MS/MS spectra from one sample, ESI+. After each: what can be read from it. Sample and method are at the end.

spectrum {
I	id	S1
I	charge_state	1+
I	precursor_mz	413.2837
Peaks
141.1216 : 39
181.1406 : 35
255.1743 : 50
269.0779 : 27
353.2570 : 266 [C18H33N4O3+]
354.2558 : 62
395.2778 : 1000 [C19H35N6O3+]
396.2795 : 242
397.2862 : 27
413.2870 : 376 [C19H37N6O4+ (precursor)]
}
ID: Leupeptin analogue LVR (or VLR), C19H36N6O4, [M+H]+, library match (level 2). SMILES CC(=O)NC(CC(C)C)C(=O)NC(C(=O)NC(C=O)CCCN=C(N)N)C(C)C A positional isomer or stereoisomer could give the same spectrum. Belongs to Carboxylic acids and derivatives. RT = 1.3 min

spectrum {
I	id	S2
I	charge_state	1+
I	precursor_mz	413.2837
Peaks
141.1222 : 26
181.1401 : 31
198.1651 : 25
255.1752 : 42
353.2545 : 256 [C18H33N4O3+]
354.2578 : 48
395.2768 : 1000 [C19H35N6O3+]
396.2774 : 213
397.2825 : 36
413.2853 : 381 [C19H37N6O4+ (precursor)]
}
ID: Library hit: Leupeptin analogue LVR (or VLR); C19H36N6O4; [M+H]+; CC(=O)NC(CC(C)C)C(=O)NC(C(=O)NC(C=O)CCCN=C(N)N)C(C)C. No standard was run, so an isomer is possible. Belongs to Organic acids and derivatives > Carboxylic acids and derivatives. RT = 1.5 min

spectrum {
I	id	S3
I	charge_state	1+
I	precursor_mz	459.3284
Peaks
212.1824 : 47
237.1764 : 47
278.0896 : 48
381.2822 : 125 [C15H37N6O5+]
409.2910 : 61
423.3051 : 524 [C21H39N6O3+]
424.3071 : 190
427.3007 : 75
441.3152 : 1000 [C21H41N6O4+]
442.3199 : 192
}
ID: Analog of Leupeptin Pr-LL (CCC(=O)NC(CC(C)C)C(=O)NC(CC(C)C)C(=O)NC(C=O)CCCN=C(N)N); mass difference +18.0106, +H2O. 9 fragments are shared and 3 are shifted. That gives C21H43N6O5+. The link is tentative. RT = 1.8 min

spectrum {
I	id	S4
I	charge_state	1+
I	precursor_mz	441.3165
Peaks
195.1562 : 19
212.1816 : 42
237.1785 : 23
283.2040 : 37
381.2866 : 185 [C20H37N4O3+]
382.2899 : 49
423.3077 : 1000 [C21H39N6O3+]
424.3109 : 256
425.3133 : 35
441.3195 : 471 [C21H41N6O4+ (precursor)]
}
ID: [M+H]+ of Leupeptin Pr-LL (C21H40N6O4); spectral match. C(=O)(NC(CC(C)C)C(=O)NC(C=O)CCCN=C(N)N)C(CC(C)C)NC(=O)CC Stereochemistry is not determined. Class: Organic acids and derivatives / Carboxylic acids and derivatives. RT = 2.1 min

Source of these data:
The study covers: Streptomyces cattleya RLe1, Streptomyces mobaraensis RLe3, Streptomyces albospinus RLe7, Streptomyces lividans RLe9
MS platform: micrOTOF-Q II
Run details: time: 96 hours; medium: solid medium
Study: Lychnophora ericoides Endophytes Coculture 02
